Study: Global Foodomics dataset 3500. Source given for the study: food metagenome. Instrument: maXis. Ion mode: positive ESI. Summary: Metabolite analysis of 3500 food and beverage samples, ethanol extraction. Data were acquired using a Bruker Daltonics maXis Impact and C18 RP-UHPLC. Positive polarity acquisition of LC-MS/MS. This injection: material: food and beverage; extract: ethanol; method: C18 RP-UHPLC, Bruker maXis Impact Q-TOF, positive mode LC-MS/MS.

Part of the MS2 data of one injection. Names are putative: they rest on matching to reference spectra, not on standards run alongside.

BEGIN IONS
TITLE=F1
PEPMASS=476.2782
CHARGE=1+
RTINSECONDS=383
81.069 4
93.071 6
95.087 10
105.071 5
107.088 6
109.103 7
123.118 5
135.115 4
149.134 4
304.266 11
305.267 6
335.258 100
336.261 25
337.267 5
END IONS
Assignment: LPE 18:3, C23H42NO7P, [M+H]+; lysophosphatidylethanolamine by its class-specific fragments.
Annotated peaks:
- m/z 335.258 C21H35O3+
- m/z 304.266 C20H34NO+
- m/z 149.134 C11H17+
- m/z 123.118 C9H15+
- m/z 105.071 C8H9+
- m/z 95.087 C7H11+
- m/z 93.071 C7H9+

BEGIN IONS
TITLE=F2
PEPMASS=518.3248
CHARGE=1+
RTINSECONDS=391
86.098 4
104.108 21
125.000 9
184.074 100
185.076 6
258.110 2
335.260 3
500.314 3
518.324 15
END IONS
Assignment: Fragments are those of a lysophosphatidylcholine. Mass fits LPC 18:3, C26H48NO7P, as [M+H]+.
Annotated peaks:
- m/z 518.324 C26H49NO7P+ precursor
- m/z 184.074 C5H15NO4P+
- m/z 125.000 C2H6O4P+
- m/z 104.108 C5H14NO+

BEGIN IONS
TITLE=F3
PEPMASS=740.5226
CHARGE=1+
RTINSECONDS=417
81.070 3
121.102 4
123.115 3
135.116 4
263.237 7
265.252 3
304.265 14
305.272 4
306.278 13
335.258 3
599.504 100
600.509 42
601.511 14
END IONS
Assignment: [M+H]+ of PE 36:4, C41H74NO8P (rule-based lipid annotation).
Annotated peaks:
- m/z 599.504 C39H67O4+
- m/z 304.265 C20H34NO+
- m/z 263.237 C18H31O+
- m/z 121.102 C9H13+

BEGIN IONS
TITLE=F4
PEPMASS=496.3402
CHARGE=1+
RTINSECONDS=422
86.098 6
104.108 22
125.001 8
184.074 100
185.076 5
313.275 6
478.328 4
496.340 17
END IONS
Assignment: Lipid: LPC 16:0 (C24H50NO7P, [M+H]+).
Annotated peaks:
- m/z 496.340 C24H51NO7P+ precursor
- m/z 313.275 C19H37O3+
- m/z 184.074 C5H15NO4P+
- m/z 125.001 C2H6O4P+
- m/z 104.108 C5H14NO+
- m/z 86.098 C5H12N+

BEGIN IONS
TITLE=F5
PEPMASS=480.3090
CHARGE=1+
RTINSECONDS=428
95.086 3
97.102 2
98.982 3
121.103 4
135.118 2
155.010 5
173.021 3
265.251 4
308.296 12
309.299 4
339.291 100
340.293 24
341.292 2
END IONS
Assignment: LPE 18:1, C23H46NO7P, [M+H]+; lysophosphatidylethanolamine by its class-specific fragments.
Annotated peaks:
- m/z 339.291 C21H39O3+
- m/z 308.296 C20H38NO+
- m/z 155.010 C3H8O5P+

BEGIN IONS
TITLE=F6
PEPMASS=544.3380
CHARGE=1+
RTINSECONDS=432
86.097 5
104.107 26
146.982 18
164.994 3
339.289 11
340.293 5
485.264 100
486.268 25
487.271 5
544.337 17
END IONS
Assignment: Tentative: LPC 18:1 (C26H52NO7P, [M+Na]+). Compound class: lysophosphatidylcholine.
Annotated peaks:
- m/z 544.337 C26H52NNaO7P+ precursor
- m/z 485.264 C23H43NaO7P+ (C3H9N lost)
- m/z 146.982 C2H5NaO4P+
- m/z 104.107 C5H14NO+
- m/z 86.097 C5H12N+

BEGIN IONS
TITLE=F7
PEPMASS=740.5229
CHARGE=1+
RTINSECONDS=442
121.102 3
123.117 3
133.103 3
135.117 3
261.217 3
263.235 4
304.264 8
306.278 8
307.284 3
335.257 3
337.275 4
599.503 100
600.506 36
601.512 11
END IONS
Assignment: Lipid: PE 36:4 (C41H74NO8P, [M+H]+).
Annotated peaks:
- m/z 599.503 C39H67O4+
- m/z 337.275 C21H37O3+
- m/z 304.264 C20H34NO+

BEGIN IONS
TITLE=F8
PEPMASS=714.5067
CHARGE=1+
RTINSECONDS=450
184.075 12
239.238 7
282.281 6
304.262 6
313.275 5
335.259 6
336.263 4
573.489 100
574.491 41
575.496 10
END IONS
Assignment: The ion is C39H73NO8P+. Likely class: Glycerophospholipids. Estimated probability 1.00.
Annotated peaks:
- m/z 573.489 C37H65O4+
- m/z 335.259 C21H35O3+
- m/z 313.275 C19H37O3+
- m/z 282.281 C18H36NO+
- m/z 239.238 C16H31O+
- m/z 184.075 C5H15NO4P+

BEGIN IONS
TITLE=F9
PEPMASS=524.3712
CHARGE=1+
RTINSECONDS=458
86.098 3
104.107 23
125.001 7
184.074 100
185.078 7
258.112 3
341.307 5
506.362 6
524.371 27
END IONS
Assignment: lysophosphatidylcholine; LPC 18:0; C26H54NO7P; [M+H]+. Branching and the place of the chain on the backbone are not determined.
Annotated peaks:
- m/z 524.371 C26H55NO7P+ precursor
- m/z 506.362 C26H53NO6P+ (H2O lost)
- m/z 341.307 C21H41O3+
- m/z 184.074 C5H15NO4P+
- m/z 125.001 C2H6O4P+
- m/z 104.107 C5H14NO+

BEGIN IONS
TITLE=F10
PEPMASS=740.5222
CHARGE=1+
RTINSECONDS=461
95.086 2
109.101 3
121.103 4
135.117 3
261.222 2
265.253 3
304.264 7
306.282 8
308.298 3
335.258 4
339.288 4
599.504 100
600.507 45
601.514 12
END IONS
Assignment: PE 36:4, C41H74NO8P, [M+H]+; phosphatidylethanolamine by its class-specific fragments.
Annotated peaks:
- m/z 599.504 C39H67O4+
- m/z 306.282 C20H36NO+
- m/z 304.264 C20H34NO+

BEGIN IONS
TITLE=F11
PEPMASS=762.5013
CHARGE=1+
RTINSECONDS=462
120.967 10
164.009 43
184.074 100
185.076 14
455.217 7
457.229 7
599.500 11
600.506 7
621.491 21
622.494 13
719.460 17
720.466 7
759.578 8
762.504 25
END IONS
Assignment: The ion is C41H74NNaO8P+. Likely class: Glycerophospholipids. Estimated probability 0.95.
Annotated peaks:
- m/z 762.504 C41H74NNaO8P+ precursor
- m/z 622.494 C35H70NNaO4P+
- m/z 455.217 C21H37NaO7P+
- m/z 164.009 C2H8NNaO4P+

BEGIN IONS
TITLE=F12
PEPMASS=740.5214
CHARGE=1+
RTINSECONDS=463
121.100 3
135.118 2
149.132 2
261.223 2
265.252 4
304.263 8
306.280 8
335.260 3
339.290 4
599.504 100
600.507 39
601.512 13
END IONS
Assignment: [M+H]+ of PE 36:4, C41H74NO8P (rule-based lipid annotation).
Annotated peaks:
- m/z 599.504 C39H67O4+
- m/z 306.280 C20H36NO+
- m/z 304.263 C20H34NO+

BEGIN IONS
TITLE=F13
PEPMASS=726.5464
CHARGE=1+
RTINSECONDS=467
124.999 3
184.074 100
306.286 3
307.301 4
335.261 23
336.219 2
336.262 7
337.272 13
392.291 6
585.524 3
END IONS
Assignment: The ion is C41H77NO7P+. Likely class: Glycerophospholipids. Estimated probability 0.95.
Annotated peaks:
- m/z 335.261 C21H35O3+
- m/z 184.074 C5H15NO4P+

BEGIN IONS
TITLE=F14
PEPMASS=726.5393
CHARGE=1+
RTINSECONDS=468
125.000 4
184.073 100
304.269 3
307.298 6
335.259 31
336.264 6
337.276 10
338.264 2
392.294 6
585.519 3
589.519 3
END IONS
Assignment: Ion C41H77NO7P+, likely [M+H]+ of C41H76NO7P; structure open. Likely class: Glycerophospholipids. Estimated probability 0.93.
Annotated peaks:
- m/z 337.276 C21H37O3+
- m/z 335.259 C21H35O3+
- m/z 184.073 C5H15NO4P+

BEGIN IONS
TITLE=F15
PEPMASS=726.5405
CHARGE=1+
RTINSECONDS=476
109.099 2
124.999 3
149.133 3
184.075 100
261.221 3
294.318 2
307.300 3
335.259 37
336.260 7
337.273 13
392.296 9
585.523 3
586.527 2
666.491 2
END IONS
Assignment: The ion is C41H77NO7P+. Likely class: Glycerophospholipids. Estimated probability 0.95.
Annotated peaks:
- m/z 337.273 C21H37O3+
- m/z 335.259 C21H35O3+
- m/z 184.075 C5H15NO4P+

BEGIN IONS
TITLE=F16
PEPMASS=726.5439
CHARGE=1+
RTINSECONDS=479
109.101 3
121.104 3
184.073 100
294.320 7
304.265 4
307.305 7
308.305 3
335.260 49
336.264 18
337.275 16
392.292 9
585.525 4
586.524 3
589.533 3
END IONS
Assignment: The ion is C41H77NO7P+. Likely class: Glycerophospholipids. Estimated probability 0.95.
Annotated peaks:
- m/z 585.525 C39H69O3+
- m/z 392.292 C20H43NO4P+
- m/z 337.275 C21H37O3+
- m/z 335.260 C21H35O3+
- m/z 184.073 C5H15NO4P+

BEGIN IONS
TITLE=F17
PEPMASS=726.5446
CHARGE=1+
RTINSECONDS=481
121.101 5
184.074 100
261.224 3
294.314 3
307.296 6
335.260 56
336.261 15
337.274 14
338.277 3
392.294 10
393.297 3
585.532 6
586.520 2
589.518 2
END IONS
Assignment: The ion is C41H77NO7P+. Likely class: Glycerophospholipids. Estimated probability 0.95.
Annotated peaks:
- m/z 337.274 C21H37O3+
- m/z 335.260 C21H35O3+
- m/z 184.074 C5H15NO4P+

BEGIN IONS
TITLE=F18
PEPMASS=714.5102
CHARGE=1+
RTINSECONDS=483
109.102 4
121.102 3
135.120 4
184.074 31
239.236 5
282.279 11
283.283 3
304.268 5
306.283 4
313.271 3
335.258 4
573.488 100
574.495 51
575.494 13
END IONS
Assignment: The ion is C39H73NO8P+. Likely class: Glycerophospholipids. Estimated probability 1.00.
Annotated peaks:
- m/z 574.495 C37H66O4+•
- m/z 573.488 C37H65O4+
- m/z 335.258 C21H35O3+
- m/z 282.279 C18H36NO+
- m/z 184.074 C5H15NO4P+

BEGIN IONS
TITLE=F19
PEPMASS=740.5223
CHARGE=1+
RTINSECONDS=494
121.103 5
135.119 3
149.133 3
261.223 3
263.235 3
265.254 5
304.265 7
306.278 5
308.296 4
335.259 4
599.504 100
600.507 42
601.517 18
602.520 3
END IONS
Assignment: [M+H]+ of PE 36:4, C41H74NO8P (rule-based lipid annotation).
Annotated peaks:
- m/z 599.504 C39H67O4+
- m/z 308.296 C20H38NO+
- m/z 304.265 C20H34NO+
- m/z 265.254 C18H33O+
- m/z 121.103 C9H13+

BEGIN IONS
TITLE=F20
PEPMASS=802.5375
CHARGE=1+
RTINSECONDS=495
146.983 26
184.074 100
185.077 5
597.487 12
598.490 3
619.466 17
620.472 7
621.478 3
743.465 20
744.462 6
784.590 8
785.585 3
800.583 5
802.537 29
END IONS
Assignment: The ion is C44H78NNaO8P+. Likely class: Glycerophospholipids. Estimated probability 0.94.
Annotated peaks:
- m/z 802.537 C44H78NNaO8P+ precursor
- m/z 744.462 C40H68NNaO8P+ (C4H10 lost)
- m/z 743.465 C41H69NaO8P+ (C3H9N lost)
- m/z 146.983 C2H5NaO4P+
